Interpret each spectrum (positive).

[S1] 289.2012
strong (>30%): 93.0700 [C7H9+] 107.0856 [C8H11+] 123.1169 [C9H15+] 139.0754 [C8H11O2+] 141.0546 [C7H9O3+] 151.1118 [C10H15O+] 153.0911 [C9H13O2+] 169.1224 [C10H17O2+] 179.1068 197.1172
Result: Composition C15H29O5+; not identified further. Confidence 0.94. tR 289 s.

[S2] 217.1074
strong (>30%): 111.0441 [C6H7O2+] 155.0703 [C8H11O3+ (C2H6O2 lost)] 173.0809 [C8H13O4+ (C2H4O lost)] 217.1071 [C10H17O5+ (precursor)]
medium (5-30%): 83.0493 [C5H7O+] 84.0809 89.0598 [C4H9O2+] 101.0598 [C5H9O2+] 129.0546 [C6H9O3+ (C4H8O2 lost)] 199.0965 [C10H15O4+ (H2O lost)]
Result: Level 4: C10H17O5+. tR 290 s.

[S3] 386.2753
strong (>30%): 89.0598 [C4H9O2+] 133.0860 [C6H13O3+]
medium (5-30%): 103.0754 [C5H11O2+] 147.1017 [C7H15O3+] 177.1129 [C8H17O4+] 287.1300 305.1408 333.1358 351.1473 369.1576
Result: Ion C17H40NO8+, likely [M+NH4]+ of C17H36O8; structure open. Class: Organooxygen compounds. Confidence 0.98. tR 290 s.

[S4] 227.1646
strong (>30%): 109.1012 [C8H13+] 123.0804 [C8H11O+] 127.1117 [C8H15O+] 151.1118 [C10H15O+ (C3H8O2 lost)]
medium (5-30%): 99.0441 [C5H7O2+] 125.0961 [C8H13O+] 133.1011 [C10H13+ (C3H10O3 lost)] 149.1325 [C11H17+ (C2H6O3 lost)] 191.1430 [C13H19O+ (2 H2O lost)] 209.1536 [C13H21O2+ (H2O lost)]
Result: Ion C13H23O3+, likely [M+H]+ of C13H22O3; structure open. Confidence 0.90. tR 292 s.
Candidates for C13H22O3 [M+H]+, with the chance of each: 6,6-dimethyl-2,5,10-undecanetrione, CC(=O)CCCC(C)(C)C(=O)CCC(C)=O 0.19; something else 0.81

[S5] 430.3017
strong (>30%): 89.0598 [C4H9O2+] 133.0860 [C6H13O3+]
medium (5-30%): 87.0442 [C4H7O2+] 101.0599 [C5H9O2+] 103.0754 [C5H11O2+] 147.1016 [C7H15O3+] 177.1122 [C8H17O4+] 191.1278 [C9H19O4+] 413.2745 [C19H41O9+ (NH3 lost)]
weak (<5%): 205.1433 [C10H21O4+]
Result: Ion C19H44NO9+, likely [M+NH4]+ of C19H40O9; structure open. Confidence 0.97. tR 296 s.

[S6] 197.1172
strong (>30%): 107.0855 [C8H11+ (C3H6O3 lost)] 133.1012 [C10H13+ (CH2O2 + H2O lost)] 135.1167 [C10H15+ (CH2O3 lost)] 179.1066 [C11H15O2+ (H2O lost)] 197.1168 [C11H17O3+ (precursor)]
medium (5-30%): 93.0699 [C7H9+] 105.0699 [C8H9+ (C3H8O3 lost)] 151.1117 [C10H15O+ (CH2O2 lost)] 161.0961 [C11H13O+ (2 H2O lost)]
weak (<5%): 137.0960 [C9H13O+ (C2H4O2 lost)]
Result: Neutral formula C11H16O3 ([M+H]+); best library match Loliolide, SMILES CC1(C)CC(O)CC2(C)OC(=O)C=C12. tR 298 s.

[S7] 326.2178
strong (>30%): 75.0444 [C3H7O2+] 107.0703 [C4H11O3+] 163.1330 [C8H19O3+]
medium (5-30%): 87.0442 [C4H7O2+] 89.0598 [C4H9O2+] 101.0598 [C5H9O2+] 101.0962 [C6H13O+] 291.1230 309.1334
weak (<5%): 308.1517
Result: Ion C14H32NO7+, likely [M+NH4]+ of C14H28O7; structure open. Confidence 0.99. tR 301 s.
Candidates for C14H28O7 [M+NH4]+, with the chance of each: CCCCOCCOCCOC1OC(C)C(O)C(O)C1O (in silico) 0.14; CC(C)COCCOCCOC1OC(C)C(O)C(O)C1O 0.05; something else 0.81

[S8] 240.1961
strong (>30%): 104.0706 [C4H10NO2+] 172.1331 [C9H18NO2+ (C5H8 lost)] 194.1274 240.1958 [C14H26NO2+ (precursor)]
medium (5-30%): 87.0441 [C4H7O2+] 139.0757 [C8H11O2+] 159.1170 [C12H15+ (C2H11NO2 lost)] 177.1275 [C12H17O+ (C2H9NO lost)] 194.1532 [C12H20NO+ (C2H6O lost)] 222.1138
Result: Composition C14H26NO2+; not identified further. Confidence 0.94. tR 301 s.

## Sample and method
Source given for the study: environmental samples
Acquired on: Q Exactive
Preparation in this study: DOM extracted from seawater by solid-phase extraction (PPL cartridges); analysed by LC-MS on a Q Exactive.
Setting: coral reef
Material: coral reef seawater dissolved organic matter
Method: Q Exactive LC-MS
Extract: solid-phase extraction (PPL)
Project: DOM - Curacao Coral Reef
